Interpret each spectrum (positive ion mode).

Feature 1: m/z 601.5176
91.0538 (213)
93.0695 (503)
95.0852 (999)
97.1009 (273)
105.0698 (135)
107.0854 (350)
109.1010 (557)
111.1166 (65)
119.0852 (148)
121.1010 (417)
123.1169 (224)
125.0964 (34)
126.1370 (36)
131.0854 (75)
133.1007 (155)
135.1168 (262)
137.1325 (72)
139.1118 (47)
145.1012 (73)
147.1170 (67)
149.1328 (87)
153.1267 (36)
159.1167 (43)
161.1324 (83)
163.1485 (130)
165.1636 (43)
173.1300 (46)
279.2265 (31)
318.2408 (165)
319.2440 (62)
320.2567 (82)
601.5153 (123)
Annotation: C39H69O4+; most likely C39H70O5 as [M+H-H2O]+. No structure assigned. Likely class: Glycerolipids. Retention 2744 s.
Assigned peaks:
- 601.5153: C39H69O4+ precursor
- 165.1636: C12H21+
- 163.1485: C12H19+
- 161.1324: C12H17+
- 159.1167: C12H15+
- 149.1328: C11H17+
- 147.1170: C11H15+
- 145.1012: C11H13+
- 139.1118: C9H15O+
- 137.1325: C10H17+
- 135.1168: C10H15+
- 133.1007: C10H13+
- 131.0854: C10H11+
- 123.1169: C9H15+
- 121.1010: C9H13+
- 119.0852: C9H11+
- 111.1166: C8H15+
- 109.1010: C8H13+
- 107.0854: C8H11+
- 105.0698: C8H9+
- 97.1009: C7H13+
- 95.0852: C7H11+
- 93.0695: C7H9+
- 91.0538: C7H7+

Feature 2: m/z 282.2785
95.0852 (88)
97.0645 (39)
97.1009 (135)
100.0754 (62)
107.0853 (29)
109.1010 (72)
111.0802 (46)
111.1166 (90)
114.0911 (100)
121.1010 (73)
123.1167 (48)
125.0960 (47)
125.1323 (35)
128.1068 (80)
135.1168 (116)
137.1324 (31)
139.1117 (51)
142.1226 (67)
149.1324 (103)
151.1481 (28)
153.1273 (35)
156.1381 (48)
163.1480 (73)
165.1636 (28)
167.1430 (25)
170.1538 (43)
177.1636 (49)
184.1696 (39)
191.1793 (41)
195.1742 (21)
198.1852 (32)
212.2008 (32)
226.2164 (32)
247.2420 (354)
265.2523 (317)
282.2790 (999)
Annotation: Lipid FA 18:1 amide (C18H35NO, [M+H]+), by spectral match. Compound class: fatty acid amide. Retention 2827 s.
Assigned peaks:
- 282.2790: C18H36NO+ precursor
- 265.2523: C18H33O+ (loss of NH3)
- 247.2420: C18H31+ (loss of H2O + NH3)
- 226.2164: C14H28NO+ (loss of C4H8)
- 212.2008: C13H26NO+ (loss of C5H10)
- 198.1852: C12H24NO+ (loss of C6H12)
- 195.1742: C13H23O+ (loss of C5H13N)
- 184.1696: C11H22NO+ (loss of C7H14)
- 170.1538: C10H20NO+
- 167.1430: C11H19O+
- 165.1636: C12H21+
- 156.1381: C9H18NO+
- 153.1273: C10H17O+
- 151.1481: C11H19+
- 149.1324: C11H17+
- 142.1226: C8H16NO+
- 139.1117: C9H15O+
- 137.1324: C10H17+
- 135.1168: C10H15+
- 128.1068: C7H14NO+
- 125.1323: C9H17+
- 125.0960: C8H13O+
- 123.1167: C9H15+
- 121.1010: C9H13+
- 114.0911: C6H12NO+
- 111.1166: C8H15+
- 111.0802: C7H11O+
- 109.1010: C8H13+
- 107.0853: C8H11+
- 100.0754: C5H10NO+
- 97.1009: C7H13+
- 97.0645: C6H9O+
- 95.0852: C7H11+

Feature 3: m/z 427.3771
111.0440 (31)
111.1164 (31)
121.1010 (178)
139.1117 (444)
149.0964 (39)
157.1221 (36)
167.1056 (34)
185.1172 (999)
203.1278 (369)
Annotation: C26H51O4+; most likely C26H50O4 as [M+H]+. No structure assigned. Likely class: Fatty Acyls. Retention 2874 s.
Possible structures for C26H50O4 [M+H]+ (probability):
- bis (2ethylhexyl) sebacate, CCCCC(CC)COC(=O)CCCCCCCCC(=O)OCC(CC)CCCC (0.22)
- Dioctyl sebacate, CCCCCCCCOC(=O)CCCCCCCCC(=O)OCCCCCCCC (0.09)
- not listed (0.69)
Assigned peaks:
- 203.1278: C10H19O4+
- 185.1172: C10H17O3+
- 139.1117: C9H15O+
- 121.1010: C9H13+

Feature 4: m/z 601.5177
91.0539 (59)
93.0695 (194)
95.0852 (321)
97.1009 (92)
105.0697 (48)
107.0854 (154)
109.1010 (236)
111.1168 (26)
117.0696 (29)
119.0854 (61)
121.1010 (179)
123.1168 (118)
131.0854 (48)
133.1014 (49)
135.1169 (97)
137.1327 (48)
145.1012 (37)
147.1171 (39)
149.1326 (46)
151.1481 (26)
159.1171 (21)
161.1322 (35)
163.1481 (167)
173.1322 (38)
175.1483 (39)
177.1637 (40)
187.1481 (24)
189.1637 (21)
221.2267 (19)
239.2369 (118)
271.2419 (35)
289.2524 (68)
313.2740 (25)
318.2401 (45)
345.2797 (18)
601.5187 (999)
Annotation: C39H69O4+; most likely C39H70O5 as [M+H-H2O]+. No structure assigned. Likely class: Glycerolipids. Retention 2802 s.
Assigned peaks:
- 601.5187: C39H69O4+ precursor
- 345.2797: C23H37O2+
- 313.2740: C19H37O3+
- 289.2524: C20H33O+
- 271.2419: C20H31+
- 239.2369: C16H31O+
- 221.2267: C16H29+
- 189.1637: C14H21+
- 187.1481: C14H19+
- 177.1637: C13H21+
- 175.1483: C13H19+
- 173.1322: C13H17+
- 163.1481: C12H19+
- 161.1322: C12H17+
- 159.1171: C12H15+
- 151.1481: C11H19+
- 149.1326: C11H17+
- 147.1171: C11H15+
- 145.1012: C11H13+
- 137.1327: C10H17+
- 135.1169: C10H15+
- 133.1014: C10H13+
- 131.0854: C10H11+
- 123.1168: C9H15+
- 121.1010: C9H13+
- 119.0854: C9H11+
- 117.0696: C9H9+
- 111.1168: C8H15+
- 109.1010: C8H13+
- 107.0854: C8H11+
- 105.0697: C8H9+
- 97.1009: C7H13+
- 95.0852: C7H11+
- 93.0695: C7H9+
- 91.0539: C7H7+

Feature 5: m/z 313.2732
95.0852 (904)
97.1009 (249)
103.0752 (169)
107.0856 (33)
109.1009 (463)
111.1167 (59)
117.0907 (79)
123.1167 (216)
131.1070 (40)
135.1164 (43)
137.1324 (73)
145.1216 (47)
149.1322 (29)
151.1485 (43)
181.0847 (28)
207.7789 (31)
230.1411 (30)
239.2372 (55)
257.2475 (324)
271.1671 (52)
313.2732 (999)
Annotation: The ion is C19H37O3+. Likely class: Glycerolipids. Retention 2816 s.
Assigned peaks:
- 313.2732: C19H37O3+ precursor
- 257.2475: C16H33O2+ (loss of C3H4O)
- 239.2372: C16H31O+ (loss of C3H6O2)
- 151.1485: C11H19+
- 145.1216: C8H17O2+
- 137.1324: C10H17+
- 135.1164: C10H15+
- 131.1070: C7H15O2+
- 123.1167: C9H15+
- 117.0907: C6H13O2+
- 111.1167: C8H15+
- 109.1009: C8H13+
- 103.0752: C5H11O2+
- 97.1009: C7H13+
- 95.0852: C7H11+

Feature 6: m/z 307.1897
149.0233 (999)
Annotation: The ion is C18H27O4+. Likely class: Benzene and substituted derivatives. Retention 2778 s.
Possible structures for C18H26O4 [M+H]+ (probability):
- Dipentyl phthalate, CCCCCOC(=O)c1ccccc1C(=O)OCCCCC (0.16)
- not listed (0.84)
Assigned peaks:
- 149.0233: C8H5O3+

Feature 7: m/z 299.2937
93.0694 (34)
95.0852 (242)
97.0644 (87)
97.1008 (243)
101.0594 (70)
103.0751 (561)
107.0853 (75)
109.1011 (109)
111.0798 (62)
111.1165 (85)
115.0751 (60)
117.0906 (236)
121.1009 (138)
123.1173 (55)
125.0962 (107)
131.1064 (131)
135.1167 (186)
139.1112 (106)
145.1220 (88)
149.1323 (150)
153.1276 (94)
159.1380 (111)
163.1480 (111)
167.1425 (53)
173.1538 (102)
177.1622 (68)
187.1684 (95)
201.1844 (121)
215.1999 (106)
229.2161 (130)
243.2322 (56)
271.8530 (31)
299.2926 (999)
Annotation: C19H39O2+; most likely C19H38O2 as [M+H]+. No structure assigned. Likely class: Fatty Acyls. Retention 2730 s.
Possible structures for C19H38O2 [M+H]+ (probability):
- Methyl stearate, CCCCCCCCCCCCCCCCCC(=O)OC (0.47)
- FA 19:0, CCCCCCCCCCCCCCCCCCC(=O)O (0.03)
- not listed (0.50)
Assigned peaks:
- 299.2926: C19H39O2+ precursor
- 243.2322: C15H31O2+ (loss of C4H8)
- 229.2161: C14H29O2+ (loss of C5H10)
- 215.1999: C13H27O2+ (loss of C6H12)
- 201.1844: C12H25O2+ (loss of C7H14)
- 187.1684: C11H23O2+
- 173.1538: C10H21O2+
- 163.1480: C12H19+
- 159.1380: C9H19O2+
- 153.1276: C10H17O+
- 149.1323: C11H17+
- 145.1220: C8H17O2+
- 139.1112: C9H15O+
- 135.1167: C10H15+
- 131.1064: C7H15O2+
- 125.0962: C8H13O+
- 123.1173: C9H15+
- 121.1009: C9H13+
- 117.0906: C6H13O2+
- 115.0751: C6H11O2+
- 111.1165: C8H15+
- 111.0798: C7H11O+
- 109.1011: C8H13+
- 107.0853: C8H11+
- 103.0751: C5H11O2+
- 101.0594: C5H9O2+
- 97.1008: C7H13+
- 97.0644: C6H9O+
- 95.0852: C7H11+
- 93.0694: C7H9+

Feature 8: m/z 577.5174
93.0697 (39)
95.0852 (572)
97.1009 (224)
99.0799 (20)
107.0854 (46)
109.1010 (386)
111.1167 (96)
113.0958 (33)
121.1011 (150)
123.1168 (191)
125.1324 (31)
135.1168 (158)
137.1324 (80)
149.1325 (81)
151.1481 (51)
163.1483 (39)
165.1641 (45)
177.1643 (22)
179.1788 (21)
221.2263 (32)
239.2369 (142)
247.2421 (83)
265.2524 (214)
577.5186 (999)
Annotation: The ion is C37H69O4+. Likely class: Glycerolipids. Retention 2825 s.
Assigned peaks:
- 577.5186: C37H69O4+ precursor
- 265.2524: C18H33O+
- 247.2421: C18H31+
- 239.2369: C16H31O+
- 221.2263: C16H29+
- 165.1641: C12H21+
- 163.1483: C12H19+
- 151.1481: C11H19+
- 149.1325: C11H17+
- 137.1324: C10H17+
- 135.1168: C10H15+
- 125.1324: C9H17+
- 123.1168: C9H15+
- 121.1011: C9H13+
- 113.0958: C7H13O+
- 111.1167: C8H15+
- 109.1010: C8H13+
- 107.0854: C8H11+
- 97.1009: C7H13+
- 95.0852: C7H11+
- 93.0697: C7H9+

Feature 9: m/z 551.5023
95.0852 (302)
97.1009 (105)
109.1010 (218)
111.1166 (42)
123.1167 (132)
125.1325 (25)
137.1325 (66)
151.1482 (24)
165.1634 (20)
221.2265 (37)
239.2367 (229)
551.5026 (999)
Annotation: The ion is C35H67O4+. Likely class: Glycerolipids. Retention 2871 s.
Assigned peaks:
- 551.5026: C35H67O4+ precursor
- 239.2367: C16H31O+
- 221.2265: C16H29+
- 165.1634: C12H21+
- 151.1482: C11H19+
- 137.1325: C10H17+
- 125.1325: C9H17+
- 123.1167: C9H15+
- 111.1166: C8H15+
- 109.1010: C8H13+
- 97.1009: C7H13+
- 95.0852: C7H11+

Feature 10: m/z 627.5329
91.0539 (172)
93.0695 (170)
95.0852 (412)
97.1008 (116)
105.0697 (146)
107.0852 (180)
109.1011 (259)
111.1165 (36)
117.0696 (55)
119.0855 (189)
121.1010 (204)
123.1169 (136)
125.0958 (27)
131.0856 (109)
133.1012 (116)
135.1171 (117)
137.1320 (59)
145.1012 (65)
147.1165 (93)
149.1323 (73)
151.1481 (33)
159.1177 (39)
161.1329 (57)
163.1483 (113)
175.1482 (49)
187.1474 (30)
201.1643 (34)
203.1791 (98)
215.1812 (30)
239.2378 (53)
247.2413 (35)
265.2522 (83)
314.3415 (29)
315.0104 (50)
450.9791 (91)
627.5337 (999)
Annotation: C41H71O4+; most likely C41H72O5 as [M+H-H2O]+. No structure assigned. Likely class: Glycerolipids. Retention 2849 s.
Assigned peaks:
- 627.5337: C41H71O4+ precursor
- 265.2522: C18H33O+
- 247.2413: C18H31+
- 203.1791: C15H23+
- 201.1643: C15H21+
- 187.1474: C14H19+
- 175.1482: C13H19+
- 163.1483: C12H19+
- 161.1329: C12H17+
- 159.1177: C12H15+
- 151.1481: C11H19+
- 149.1323: C11H17+
- 147.1165: C11H15+
- 145.1012: C11H13+
- 137.1320: C10H17+
- 135.1171: C10H15+
- 133.1012: C10H13+
- 131.0856: C10H11+
- 125.0958: C8H13O+
- 123.1169: C9H15+
- 121.1010: C9H13+
- 119.0855: C9H11+
- 117.0696: C9H9+
- 111.1165: C8H15+
- 109.1011: C8H13+
- 107.0852: C8H11+
- 105.0697: C8H9+
- 97.1008: C7H13+
- 95.0852: C7H11+
- 93.0695: C7H9+
- 91.0539: C7H7+

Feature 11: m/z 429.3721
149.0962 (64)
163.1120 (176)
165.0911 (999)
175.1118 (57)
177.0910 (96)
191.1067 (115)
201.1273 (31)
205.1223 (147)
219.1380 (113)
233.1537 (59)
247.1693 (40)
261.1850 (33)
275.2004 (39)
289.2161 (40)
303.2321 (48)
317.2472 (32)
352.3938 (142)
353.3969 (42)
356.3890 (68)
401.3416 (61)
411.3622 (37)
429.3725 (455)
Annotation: The ion is C29H49O2+. Likely class: Prenol lipids. Retention 2783 s.
Assigned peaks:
- 429.3725: C29H49O2+ precursor
- 401.3416: C27H45O2+ (loss of C2H4)
- 303.2321: C20H31O2+
- 289.2161: C19H29O2+
- 233.1537: C15H21O2+
- 219.1380: C14H19O2+
- 205.1223: C13H17O2+
- 191.1067: C12H15O2+
- 177.0910: C11H13O2+
- 175.1118: C12H15O+
- 165.0911: C10H13O2+
- 163.1120: C11H15O+
- 149.0962: C10H13O+

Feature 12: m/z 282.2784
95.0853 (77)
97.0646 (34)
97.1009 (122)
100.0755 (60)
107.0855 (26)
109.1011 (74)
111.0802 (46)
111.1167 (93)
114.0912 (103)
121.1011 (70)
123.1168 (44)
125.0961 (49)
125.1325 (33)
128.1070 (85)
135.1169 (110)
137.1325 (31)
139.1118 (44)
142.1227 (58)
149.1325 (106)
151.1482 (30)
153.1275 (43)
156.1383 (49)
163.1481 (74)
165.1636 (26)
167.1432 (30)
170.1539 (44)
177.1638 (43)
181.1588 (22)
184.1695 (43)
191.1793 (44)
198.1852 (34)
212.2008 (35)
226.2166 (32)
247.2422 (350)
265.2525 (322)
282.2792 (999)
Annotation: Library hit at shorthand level: FA 18:1 amide | C18H35NO | [M+H]+. The chain is known only by its carbons and double bonds. (fatty acid amide). Retention 2763 s.
Assigned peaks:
- 282.2792: C18H36NO+ precursor
- 265.2525: C18H33O+ (loss of NH3)
- 247.2422: C18H31+ (loss of H2O + NH3)
- 226.2166: C14H28NO+ (loss of C4H8)
- 212.2008: C13H26NO+ (loss of C5H10)
- 198.1852: C12H24NO+ (loss of C6H12)
- 184.1695: C11H22NO+ (loss of C7H14)
- 181.1588: C12H21O+
- 170.1539: C10H20NO+
- 167.1432: C11H19O+
- 165.1636: C12H21+
- 156.1383: C9H18NO+
- 153.1275: C10H17O+
- 151.1482: C11H19+
- 149.1325: C11H17+
- 142.1227: C8H16NO+
- 139.1118: C9H15O+
- 137.1325: C10H17+
- 135.1169: C10H15+
- 128.1070: C7H14NO+
- 125.1325: C9H17+
- 125.0961: C8H13O+
- 123.1168: C9H15+
- 121.1011: C9H13+
- 114.0912: C6H12NO+
- 111.1167: C8H15+
- 111.0802: C7H11O+
- 109.1011: C8H13+
- 107.0855: C8H11+
- 100.0755: C5H10NO+
- 97.1009: C7H13+
- 97.0646: C6H9O+
- 95.0853: C7H11+

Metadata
Sample origin: Homo sapiens
MS platform: LTQ Orbitrap Velos
Preparation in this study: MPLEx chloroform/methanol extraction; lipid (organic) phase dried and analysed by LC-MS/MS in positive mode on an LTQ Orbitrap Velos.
Run details: time: 12 hours; material: Calu-3 2B4 cells; method: lipidomics, positive mode; treatment: MERS-CoV expressing RFP infection
Data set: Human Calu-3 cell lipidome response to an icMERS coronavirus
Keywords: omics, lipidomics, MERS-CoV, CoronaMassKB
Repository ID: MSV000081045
